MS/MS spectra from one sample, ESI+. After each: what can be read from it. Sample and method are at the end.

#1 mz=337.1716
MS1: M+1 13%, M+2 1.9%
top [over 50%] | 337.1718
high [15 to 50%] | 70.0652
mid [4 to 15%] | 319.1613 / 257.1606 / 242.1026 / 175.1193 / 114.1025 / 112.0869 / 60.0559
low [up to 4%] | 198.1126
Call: Composition C12H25N4O7+; not identified further. (p = 1.00). RT 601 s. CE 30.
Peak assignments: 337.1718 C12H25N4O7+ precursor; 319.1613 C12H23N4O6+ (H2O lost); 257.1606 C11H21N4O3+ (CH4O4 lost); 242.1026 C11H16NO5+ (CH9N3O2 lost); 198.1126 C10H16NO3+; 175.1193 C6H15N4O2+; 114.1025 C5H12N3+; 112.0869 C5H10N3+; 70.0652 C4H8N+

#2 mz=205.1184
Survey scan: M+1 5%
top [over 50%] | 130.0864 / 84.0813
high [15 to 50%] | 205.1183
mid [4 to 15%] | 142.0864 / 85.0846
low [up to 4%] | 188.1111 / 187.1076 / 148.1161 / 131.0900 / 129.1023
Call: Likely formula C8H16N2O4 ([M+H]+, ion C8H17N2O4+). (p = 0.99). RT 601 s. CE 30.
Ranked candidates for C8H16N2O4 [M+H]+: CML - carboxymethyl lysine, NC(CCCCNCC(=O)O)C(=O)O (28%); none of these (72%)
Peak assignments: 205.1183 C8H17N2O4+ precursor; 142.0864 C7H12NO2+ (CH5NO2 lost); 130.0864 C6H12NO2+ (C2H5NO2 lost); 84.0813 C5H10N+

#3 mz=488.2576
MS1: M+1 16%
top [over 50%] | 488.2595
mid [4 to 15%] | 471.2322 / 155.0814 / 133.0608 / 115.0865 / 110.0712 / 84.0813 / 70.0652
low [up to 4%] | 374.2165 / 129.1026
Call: Best formula C20H39N3O9 as [M+Na]+; not identified further. RT 602 s. CE 30.
Peak assignments: 488.2595 C20H39N3NaO9+ precursor; 471.2322 C20H36N2NaO9+ (NH3 lost); 155.0814 C7H11N2O2+; 133.0608 C4H9N2O3+; 129.1026 C6H13N2O+; 115.0865 C5H11N2O+; 110.0712 C5H8N3+; 84.0813 C5H10N+; 70.0652 C4H8N+

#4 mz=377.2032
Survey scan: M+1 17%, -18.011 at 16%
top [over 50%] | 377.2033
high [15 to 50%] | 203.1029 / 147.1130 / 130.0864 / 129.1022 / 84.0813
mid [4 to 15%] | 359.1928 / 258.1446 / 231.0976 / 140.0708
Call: Likely formula C15H28N4O7 ([M+H]+, ion C15H29N4O7+). (p = 1.00). RT 603 s. CE 30.
Ranked candidates for C15H28N4O7 [M+H]+: TEK, CC(O)C(N)C(=O)NC(CCC(=O)O)C(=O)NC(CCCCN)C(=O)O (47%); none of these (53%)
Peak assignments: 377.2033 C15H29N4O7+ precursor; 359.1928 C15H27N4O6+ (H2O lost); 258.1446 C11H20N3O4+; 231.0976 C9H15N2O5+; 203.1029 C8H15N2O4+; 147.1130 C6H15N2O2+; 140.0708 C7H10NO2+; 130.0864 C6H12NO2+; 129.1022 C6H13N2O+; 84.0813 C5H10N+

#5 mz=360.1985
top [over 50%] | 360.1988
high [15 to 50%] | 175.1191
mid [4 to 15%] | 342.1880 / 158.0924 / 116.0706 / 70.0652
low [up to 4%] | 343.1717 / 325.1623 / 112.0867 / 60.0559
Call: Likely formula C13H25N7O5 ([M+H]+, ion C13H26N7O5+). (p = 0.93). RT 603 s. CE 30.
Peak assignments: 360.1988 C13H26N7O5+ precursor; 342.1880 C13H24N7O4+ (H2O lost); 325.1623 C13H21N6O4+ (H2O + NH3 lost); 175.1191 C6H15N4O2+; 158.0924 C6H12N3O2+; 116.0706 C5H10NO2+; 112.0867 C5H10N3+; 70.0652 C4H8N+

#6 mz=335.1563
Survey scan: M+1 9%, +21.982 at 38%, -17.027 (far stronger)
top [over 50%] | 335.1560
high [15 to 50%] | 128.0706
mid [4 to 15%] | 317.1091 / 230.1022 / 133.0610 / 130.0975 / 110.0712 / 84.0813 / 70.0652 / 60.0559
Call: Likely formula C12H22N4O7 ([M+H]+, ion C12H23N4O7+). (p = 0.86). RT 604 s. CE 30.
Peak assignments: 335.1560 C12H23N4O7+ precursor; 230.1022 C10H16NO5+; 133.0610 C4H9N2O3+; 130.0975 C5H12N3O+; 128.0706 C6H10NO2+; 110.0712 C5H8N3+; 84.0813 C5H10N+; 70.0652 C4H8N+

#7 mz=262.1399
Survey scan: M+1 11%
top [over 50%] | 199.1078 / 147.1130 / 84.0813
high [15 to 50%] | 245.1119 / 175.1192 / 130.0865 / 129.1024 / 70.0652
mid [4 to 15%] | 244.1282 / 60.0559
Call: Unassigned. RT 605 s. CE 30.

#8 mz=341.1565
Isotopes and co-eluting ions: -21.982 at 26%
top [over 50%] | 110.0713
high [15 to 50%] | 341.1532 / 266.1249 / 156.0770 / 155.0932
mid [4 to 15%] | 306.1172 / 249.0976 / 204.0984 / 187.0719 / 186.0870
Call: Likely formula C13H20N6O5 ([M+H]+, ion C13H21N6O5+). Class: Polypeptides. (p = 0.98). RT 607 s. CE 30.
Ranked candidates for C13H20N6O5 [M+H]+: NC(=O)CCC(NC(=O)C(N)Cc1cnc[nH]1)C(=O)NCC(=O)O (46%); none of these (54%)
Peak assignments: 341.1532 C13H21N6O5+ precursor; 266.1249 C11H16N5O3+ (C2H5NO2 lost); 249.0976 C11H13N4O3+ (C2H8N2O2 lost); 204.0984 C7H14N3O4+; 186.0870 C7H12N3O3+; 156.0770 C6H10N3O2+; 155.0932 C6H11N4O+; 110.0713 C5H8N3+

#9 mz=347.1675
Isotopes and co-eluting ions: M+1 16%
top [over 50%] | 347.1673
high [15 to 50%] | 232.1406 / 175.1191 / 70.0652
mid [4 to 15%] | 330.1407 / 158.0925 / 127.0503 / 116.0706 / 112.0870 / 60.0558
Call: Likely formula C12H22N6O6 ([M+H]+, ion C12H23N6O6+). (p = 1.00). RT 608 s. CE 30.
Ranked candidates for C12H22N6O6 [M+H]+: Asp-Gly-Arg, NC(N)=NCCCC(NC(=O)CNC(=O)C(N)CC(=O)O)C(=O)O (17%); none of these (83%)
Peak assignments: 347.1673 C12H23N6O6+ precursor; 330.1407 C12H20N5O6+ (NH3 lost); 232.1406 C8H18N5O3+; 175.1191 C6H15N4O2+; 158.0925 C6H12N3O2+; 127.0503 C5H7N2O2+; 116.0706 C5H10NO2+; 112.0870 C5H10N3+; 70.0652 C4H8N+

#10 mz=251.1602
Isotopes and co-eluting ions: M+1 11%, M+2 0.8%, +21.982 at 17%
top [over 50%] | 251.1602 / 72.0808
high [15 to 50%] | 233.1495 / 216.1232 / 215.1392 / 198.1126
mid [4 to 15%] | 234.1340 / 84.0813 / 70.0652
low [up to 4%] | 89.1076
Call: Likely formula C10H22N2O5 ([M+H]+, ion C10H23N2O5+). (p = 1.00). RT 609 s. CE 30.
Ranked candidates for C10H22N2O5 [M+H]+: NCCCCNCC(=O)C(O)C(O)C(O)CO (in silico) (5%); NCCCCNC1C(O)OC(CO)C(O)C1O (in silico) (4%); NCCCCNCC1(O)OC(CO)C(O)C1O (in silico) (4%); NCCCCNC(C=O)C(O)C(O)C(O)CO (in silico) (3%); none of these (84%)
Peak assignments: 251.1602 C10H23N2O5+ precursor; 234.1340 C10H20NO5+ (NH3 lost); 233.1495 C10H21N2O4+ (H2O lost); 216.1232 C10H18NO4+ (H2O + NH3 lost); 215.1392 C10H19N2O3+ (2 H2O lost); 198.1126 C10H16NO3+ (2 H2O + NH3 lost); 84.0813 C5H10N+; 72.0808 C4H10N+; 70.0652 C4H8N+

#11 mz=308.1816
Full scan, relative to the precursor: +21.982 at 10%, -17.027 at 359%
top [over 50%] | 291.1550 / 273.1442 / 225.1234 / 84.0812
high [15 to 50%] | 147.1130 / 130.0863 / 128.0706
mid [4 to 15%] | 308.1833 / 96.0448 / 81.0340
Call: Unassigned. RT 610 s. CE 30.

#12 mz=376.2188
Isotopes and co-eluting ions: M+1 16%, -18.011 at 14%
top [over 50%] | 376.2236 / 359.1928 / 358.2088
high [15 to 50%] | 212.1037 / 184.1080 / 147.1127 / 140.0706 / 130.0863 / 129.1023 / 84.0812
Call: Unknown. RT 610 s. CE 30.

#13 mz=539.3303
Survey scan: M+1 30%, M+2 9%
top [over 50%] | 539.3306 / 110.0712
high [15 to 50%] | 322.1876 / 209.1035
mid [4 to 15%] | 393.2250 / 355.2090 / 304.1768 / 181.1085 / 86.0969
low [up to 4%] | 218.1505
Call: Likely formula C24H42N8O6 ([M+H]+, ion C24H43N8O6+). (p = 0.99). RT 611 s. CE 30.
Peak assignments: 539.3306 C24H43N8O6+ precursor; 393.2250 C18H29N6O4+; 355.2090 C15H27N6O4+; 322.1876 C15H24N5O3+; 304.1768 C15H22N5O2+; 218.1505 C9H20N3O3+; 209.1035 C9H13N4O2+; 181.1085 C8H13N4O+; 110.0712 C5H8N3+; 86.0969 C5H12N+

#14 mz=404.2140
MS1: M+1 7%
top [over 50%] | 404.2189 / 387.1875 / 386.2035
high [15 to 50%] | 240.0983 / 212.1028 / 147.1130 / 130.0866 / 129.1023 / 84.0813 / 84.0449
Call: Unassigned. RT 611 s. CE 30.

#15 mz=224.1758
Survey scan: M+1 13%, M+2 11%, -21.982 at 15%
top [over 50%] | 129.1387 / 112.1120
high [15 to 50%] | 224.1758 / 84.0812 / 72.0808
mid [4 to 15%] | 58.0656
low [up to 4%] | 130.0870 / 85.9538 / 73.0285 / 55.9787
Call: Best ion formula, uncertain: C12H22N3O+. (p = 0.58). RT 612 s. CE 30.
Peak assignments: 224.1758 C12H22N3O+ precursor; 129.1387 C7H17N2+ (C5H5NO lost); 112.1120 C7H14N+; 84.0812 C5H10N+; 72.0808 C4H10N+; 58.0656 C3H8N+

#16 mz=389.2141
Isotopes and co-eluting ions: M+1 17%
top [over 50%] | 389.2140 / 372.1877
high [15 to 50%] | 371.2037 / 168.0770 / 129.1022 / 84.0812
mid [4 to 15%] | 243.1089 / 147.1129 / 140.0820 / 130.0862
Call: Likely formula C15H28N6O6 ([M+H]+, ion C15H29N6O6+). (p = 1.00). RT 612 s. CE 30.
Ranked candidates for C15H28N6O6 [M+H]+: NCCCCC(NC(=O)CNC(=O)CNC(=O)C(N)CCC(N)=O)C(=O)O (in silico) (20%); none of these (80%)
Peak assignments: 389.2140 C15H29N6O6+ precursor; 372.1877 C15H26N5O6+ (NH3 lost); 371.2037 C15H27N6O5+ (H2O lost); 243.1089 C9H15N4O4+; 168.0770 C7H10N3O2+; 147.1129 C6H15N2O2+; 140.0820 C6H10N3O+; 130.0862 C6H12NO2+; 129.1022 C6H13N2O+; 84.0812 C5H10N+

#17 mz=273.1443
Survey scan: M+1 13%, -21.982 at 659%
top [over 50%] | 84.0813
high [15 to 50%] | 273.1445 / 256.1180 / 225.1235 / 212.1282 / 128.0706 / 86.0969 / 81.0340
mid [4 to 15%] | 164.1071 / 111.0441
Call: Composition C12H21N2O5+; not identified further. (p = 0.99). RT 613 s. CE 30.
Peak assignments: 273.1445 C12H21N2O5+ precursor; 256.1180 C12H18NO5+ (NH3 lost); 225.1235 C11H17N2O3+ (CH4O2 lost); 212.1282 C11H18NO3+ (CH3NO2 lost); 164.1071 C10H14NO+; 128.0706 C6H10NO2+; 111.0441 C6H7O2+; 86.0969 C5H12N+; 84.0813 C5H10N+; 81.0340 C5H5O+

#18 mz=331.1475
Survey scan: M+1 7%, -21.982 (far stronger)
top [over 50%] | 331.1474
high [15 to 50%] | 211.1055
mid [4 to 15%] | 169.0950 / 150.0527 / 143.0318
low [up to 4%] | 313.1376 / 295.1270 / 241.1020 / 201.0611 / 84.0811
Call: Likely formula C12H24N2O7 ([M+Na]+, ion C12H24N2NaO7+). (p = 0.97). RT 613 s. CE 30.
Ranked candidates for C12H24N2O7 [M+Na]+: NC(CCCCNC(C=O)C(O)C(O)C(O)CO)C(=O)O (16%); NC(CCCCNC1OC(CO)C(O)C(O)C1O)C(=O)O (8%); NCCCCC(NC(C=O)C(O)C(O)C(O)CO)C(=O)O (in silico) (5%); Glucoselysine, NC(CCCCNC1C(O)OC(CO)C(O)C1O)C(=O)O (3%); none of these (68%)
Peak assignments: 331.1474 C12H24N2NaO7+ precursor; 313.1376 C12H22N2NaO6+ (H2O lost); 211.1055 C8H16N2NaO3+; 169.0950 C6H14N2NaO2+; 150.0527 C6H9NNaO2+; 143.0318 C4H8NaO4+; 84.0811 C5H10N+

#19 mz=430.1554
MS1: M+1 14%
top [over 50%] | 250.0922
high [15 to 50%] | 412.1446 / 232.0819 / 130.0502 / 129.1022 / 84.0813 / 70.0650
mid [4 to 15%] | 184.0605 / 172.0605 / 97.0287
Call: Likely formula C15H27NO13 ([M+H]+, ion C15H28NO13+). (p = 0.99). RT 614 s. CE 30.
Peak assignments: 412.1446 C15H26NO12+ (H2O lost); 250.0922 C9H16NO7+; 232.0819 C9H14NO6+; 184.0605 C8H10NO4+; 172.0605 C7H10NO4+; 130.0502 C5H8NO3+; 97.0287 C5H5O2+; 84.0813 C5H10N+; 70.0650 C4H8N+

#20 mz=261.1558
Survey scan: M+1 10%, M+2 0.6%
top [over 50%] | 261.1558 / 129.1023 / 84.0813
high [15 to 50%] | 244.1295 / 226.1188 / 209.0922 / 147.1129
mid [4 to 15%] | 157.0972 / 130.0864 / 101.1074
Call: Composition C10H21N4O4+; not identified further. (p = 1.00). RT 615 s. CE 30.
Peak assignments: 261.1558 C10H21N4O4+ precursor; 244.1295 C10H18N3O4+ (NH3 lost); 226.1188 C10H16N3O3+ (H2O + NH3 lost); 157.0972 C7H13N2O2+; 147.1129 C6H15N2O2+; 130.0864 C6H12NO2+; 129.1023 C6H13N2O+; 101.1074 C5H13N2+; 84.0813 C5H10N+

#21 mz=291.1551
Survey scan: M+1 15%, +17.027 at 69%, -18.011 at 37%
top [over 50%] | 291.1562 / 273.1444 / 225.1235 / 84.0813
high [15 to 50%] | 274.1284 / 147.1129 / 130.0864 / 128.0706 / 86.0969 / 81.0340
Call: Composition C12H23N2O6+; not identified further. (p = 1.00). RT 615 s. CE 30.
Peak assignments: 291.1562 C12H23N2O6+ precursor; 274.1284 C12H20NO6+ (NH3 lost); 273.1444 C12H21N2O5+ (H2O lost); 225.1235 C11H17N2O3+ (CH6O3 lost); 147.1129 C6H15N2O2+; 130.0864 C6H12NO2+; 128.0706 C6H10NO2+; 86.0969 C5H12N+; 84.0813 C5H10N+; 81.0340 C5H5O+

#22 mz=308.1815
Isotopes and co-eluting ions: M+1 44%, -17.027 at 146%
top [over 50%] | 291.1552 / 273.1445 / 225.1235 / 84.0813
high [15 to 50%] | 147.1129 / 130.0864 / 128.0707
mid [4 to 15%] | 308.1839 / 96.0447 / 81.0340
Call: No annotation. RT 615 s. CE 30.

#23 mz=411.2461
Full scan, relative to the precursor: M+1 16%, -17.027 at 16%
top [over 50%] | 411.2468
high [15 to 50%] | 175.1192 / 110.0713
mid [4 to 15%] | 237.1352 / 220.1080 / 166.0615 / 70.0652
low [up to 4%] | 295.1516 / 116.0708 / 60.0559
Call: Likely formula C17H30N8O4 ([M+H]+, ion C17H31N8O4+). (p = 1.00). RT 615 s. CE 30.
Ranked candidates for C17H30N8O4 [M+H]+: CC(C)C(N)C(=O)NC(Cc1cnc[nH]1)C(=O)NC(CCCN=C(N)N)C(=O)O (44%); none of these (56%)
Peak assignments: 411.2468 C17H31N8O4+ precursor; 295.1516 C12H19N6O3+; 237.1352 C11H17N4O2+; 220.1080 C11H14N3O2+; 175.1192 C6H15N4O2+; 166.0615 C7H8N3O2+; 116.0708 C5H10NO2+; 110.0713 C5H8N3+; 70.0652 C4H8N+

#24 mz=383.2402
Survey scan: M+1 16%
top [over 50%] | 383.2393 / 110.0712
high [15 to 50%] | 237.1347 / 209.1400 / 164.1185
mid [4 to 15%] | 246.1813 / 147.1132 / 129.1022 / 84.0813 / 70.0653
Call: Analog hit: glycyl-l-histidyl-l-lysine | NCCCCC(NC(=O)C(Cc1c[nH]cn1)NC(=O)CN)C(=O)O | [M+H]+ | delta +42.0470 | +C3H6. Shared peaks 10, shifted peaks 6. Ion C17H31N6O4+, neutral C17H30N6O4. The formula is firmer than the structure. RT 615 s. CE 30.
Peak assignments: 383.2393 C17H31N6O4+ precursor; 237.1347 C11H17N4O2+; 209.1400 C10H17N4O+; 164.1185 C9H14N3+; 147.1132 C6H15N2O2+; 129.1022 C6H13N2O+; 110.0712 C5H8N3+; 84.0813 C5H10N+

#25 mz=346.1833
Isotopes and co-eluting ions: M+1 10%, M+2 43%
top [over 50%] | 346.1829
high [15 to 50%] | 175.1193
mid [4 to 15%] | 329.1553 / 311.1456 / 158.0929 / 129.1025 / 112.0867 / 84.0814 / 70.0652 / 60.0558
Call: Likely formula C12H23N7O5 ([M+H]+, ion C12H24N7O5+). Class: Polypeptides. (p = 1.00). RT 616 s. CE 30.
Ranked candidates for C12H23N7O5 [M+H]+: Gly-Asn-Arg, NCC(=O)NC(CC(N)=O)C(=O)NC(CCCN=C(N)N)C(=O)O (47%); none of these (53%)
Peak assignments: 346.1829 C12H24N7O5+ precursor; 311.1456 C12H19N6O4+ (H2O + NH3 lost); 175.1193 C6H15N4O2+; 158.0929 C6H12N3O2+; 129.1025 C6H13N2O+; 112.0867 C5H10N3+; 84.0814 C5H10N+; 70.0652 C4H8N+

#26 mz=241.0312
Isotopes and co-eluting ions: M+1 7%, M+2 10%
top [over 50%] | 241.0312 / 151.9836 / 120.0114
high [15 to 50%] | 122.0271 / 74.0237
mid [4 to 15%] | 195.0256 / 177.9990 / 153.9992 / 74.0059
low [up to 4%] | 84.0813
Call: Neutral formula C6H12N2O4S2 ([M+H]+); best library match Cystine, SMILES NC(CSSCC(N)C(=O)O)C(=O)O. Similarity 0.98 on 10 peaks. RT 616 s. CE 30.
Peak assignments: 241.0312 C6H13N2O4S2+ precursor; 195.0256 C5H11N2O2S2+ (CH2O2 lost); 177.9990 C5H8NO2S2+ (CH5NO2 lost); 153.9992 C3H8NO2S2+ (C3H5NO2 lost); 151.9836 C3H6NO2S2+ (C3H7NO2 lost); 122.0271 C3H8NO2S+; 120.0114 C3H6NO2S+; 74.0237 C2H4NO2+; 74.0059 C2H4NS+

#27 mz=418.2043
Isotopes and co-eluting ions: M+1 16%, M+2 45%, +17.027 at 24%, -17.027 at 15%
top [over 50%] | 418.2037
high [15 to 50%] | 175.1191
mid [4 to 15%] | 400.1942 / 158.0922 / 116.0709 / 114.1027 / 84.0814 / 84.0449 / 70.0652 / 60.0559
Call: Likely formula C15H27N7O7 ([M+H]+, ion C15H28N7O7+). (p = 1.00). RT 617 s. CE 30.
Ranked candidates for C15H27N7O7 [M+H]+: glutaminylaspartylarginine, NC(=O)CCC(N)C(=O)NC(CC(=O)O)C(=O)NC(CCCN=C(N)N)C(=O)O (49%); none of these (51%)
Peak assignments: 418.2037 C15H28N7O7+ precursor; 400.1942 C15H26N7O6+ (H2O lost); 175.1191 C6H15N4O2+; 158.0922 C6H12N3O2+; 116.0709 C5H10NO2+; 114.1027 C5H12N3+; 84.0814 C5H10N+; 84.0449 C4H6NO+; 70.0652 C4H8N+

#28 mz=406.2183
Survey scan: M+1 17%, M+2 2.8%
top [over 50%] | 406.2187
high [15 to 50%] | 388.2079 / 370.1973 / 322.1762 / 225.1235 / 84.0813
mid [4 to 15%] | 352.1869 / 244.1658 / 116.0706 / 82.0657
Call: Likely formula C17H31N3O8 ([M+H]+, ion C17H32N3O8+). (p = 0.98). RT 618 s. CE 30.
Ranked candidates for C17H31N3O8 [M+H]+: NC(CCCCNCC(=O)C(O)C(O)C(O)CO)C(=O)N1CCCC1C(=O)O (in silico) (8%); NCCCCC(NCC(=O)C(O)C(O)C(O)CO)C(=O)N1CCCC1C(=O)O (in silico) (4%); NC(CCCCNCC1(O)OC(CO)C(O)C1O)C(=O)N1CCCC1C(=O)O (in silico) (3%); none of these (85%)
Peak assignments: 406.2187 C17H32N3O8+ precursor; 388.2079 C17H30N3O7+ (H2O lost); 370.1973 C17H28N3O6+ (2 H2O lost); 352.1869 C17H26N3O5+ (3 H2O lost); 322.1762 C16H24N3O4+ (CH8O4 lost); 244.1658 C11H22N3O3+; 225.1235 C11H17N2O3+; 116.0706 C5H10NO2+; 84.0813 C5H10N+; 82.0657 C5H8N+

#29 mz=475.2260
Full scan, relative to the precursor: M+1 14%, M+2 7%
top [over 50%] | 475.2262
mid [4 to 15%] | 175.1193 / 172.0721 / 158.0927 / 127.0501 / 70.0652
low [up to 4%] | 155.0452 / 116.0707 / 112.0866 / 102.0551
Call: Likely formula C17H30N8O8 ([M+H]+, ion C17H31N8O8+). (p = 0.96). RT 619 s. CE 30.
Ranked candidates for C17H30N8O8 [M+H]+: N=C(N)NCCCC(NC(=O)C(CCC(=O)O)NC(=O)C(CC(N)=O)NC(=O)CN)C(=O)O (in silico) (12%); N=C(N)NCCCC(NC(=O)C(CCC(=O)O)NC(=O)CNC(=O)C(N)CC(N)=O)C(=O)O (in silico) (4%); none of these (84%)
Peak assignments: 475.2262 C17H31N8O8+ precursor; 175.1193 C6H15N4O2+; 172.0721 C6H10N3O3+; 158.0927 C6H12N3O2+; 155.0452 C6H7N2O3+; 127.0501 C5H7N2O2+; 116.0707 C5H10NO2+; 112.0866 C5H10N3+; 102.0551 C4H8NO2+; 70.0652 C4H8N+

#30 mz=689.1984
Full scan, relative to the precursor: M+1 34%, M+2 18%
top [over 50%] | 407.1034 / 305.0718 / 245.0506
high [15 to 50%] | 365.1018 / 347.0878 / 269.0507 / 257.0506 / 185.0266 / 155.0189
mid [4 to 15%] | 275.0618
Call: No annotation. RT 623 s. CE 30.

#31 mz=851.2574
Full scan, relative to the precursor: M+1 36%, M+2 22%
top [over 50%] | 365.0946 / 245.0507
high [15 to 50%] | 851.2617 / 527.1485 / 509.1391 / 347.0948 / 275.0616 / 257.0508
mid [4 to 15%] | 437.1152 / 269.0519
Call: Unassigned. RT 623 s. CE 30.

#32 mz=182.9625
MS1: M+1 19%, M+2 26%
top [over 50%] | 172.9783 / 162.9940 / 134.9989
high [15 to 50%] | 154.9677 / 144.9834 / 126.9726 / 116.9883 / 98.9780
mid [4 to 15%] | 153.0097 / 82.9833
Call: Unassigned. RT 625 s. CE 30.

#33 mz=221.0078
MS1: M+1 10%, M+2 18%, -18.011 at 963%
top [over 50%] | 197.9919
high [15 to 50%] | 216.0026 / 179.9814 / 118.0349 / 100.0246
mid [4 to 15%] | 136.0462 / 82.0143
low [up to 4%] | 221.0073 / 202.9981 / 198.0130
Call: No annotation. RT 627 s. CE 30.

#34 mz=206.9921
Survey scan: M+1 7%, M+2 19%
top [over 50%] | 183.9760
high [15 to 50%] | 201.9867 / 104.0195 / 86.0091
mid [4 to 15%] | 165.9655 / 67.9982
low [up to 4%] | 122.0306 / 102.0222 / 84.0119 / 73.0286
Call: No annotation. RT 629 s. CE 30.

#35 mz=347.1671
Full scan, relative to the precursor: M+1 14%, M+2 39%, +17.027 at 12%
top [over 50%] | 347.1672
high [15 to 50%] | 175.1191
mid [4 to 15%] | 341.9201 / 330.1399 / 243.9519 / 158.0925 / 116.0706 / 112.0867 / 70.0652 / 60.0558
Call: Likely formula C12H22N6O6 ([M+H]+, ion C12H23N6O6+). (p = 0.94). RT 629 s. CE 30.
Peak assignments: 347.1672 C12H23N6O6+ precursor; 175.1191 C6H15N4O2+; 158.0925 C6H12N3O2+; 116.0706 C5H10NO2+; 112.0867 C5H10N3+; 70.0652 C4H8N+

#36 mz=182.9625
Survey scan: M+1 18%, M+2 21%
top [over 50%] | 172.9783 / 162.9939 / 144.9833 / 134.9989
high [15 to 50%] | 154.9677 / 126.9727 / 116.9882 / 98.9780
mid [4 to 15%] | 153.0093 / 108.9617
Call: No annotation. RT 630 s. CE 30.

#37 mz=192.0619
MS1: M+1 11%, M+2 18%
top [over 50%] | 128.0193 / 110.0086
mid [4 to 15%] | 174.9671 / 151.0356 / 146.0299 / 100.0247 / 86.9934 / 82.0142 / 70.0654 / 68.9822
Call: Unknown. RT 631 s. CE 30.

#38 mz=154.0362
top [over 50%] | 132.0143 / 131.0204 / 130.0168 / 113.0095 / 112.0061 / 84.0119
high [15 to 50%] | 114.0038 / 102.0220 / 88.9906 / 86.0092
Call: Unknown. RT 632 s. CE 30.

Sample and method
MS platform: Thermo Q Exactive HF hybrid Orbitrap
Preparation in this study: Intestinal content lysed in acetonitrile/methanol/ammonium bicarbonate, protein precipitated with methanol, MTBE liquid-liquid extraction, hydrophilic phase analysed by HILIC ( XBridge BEH Amide) on Q Exactive HF, positive mode.
Run type: pooled QC
Sample: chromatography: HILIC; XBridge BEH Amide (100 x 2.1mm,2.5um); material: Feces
Data set: Short-term alterations in dietary amino acids override host genetic susceptibility and reveal mechanisms of Salmonella Typhimurium small intestine colonization
Accession: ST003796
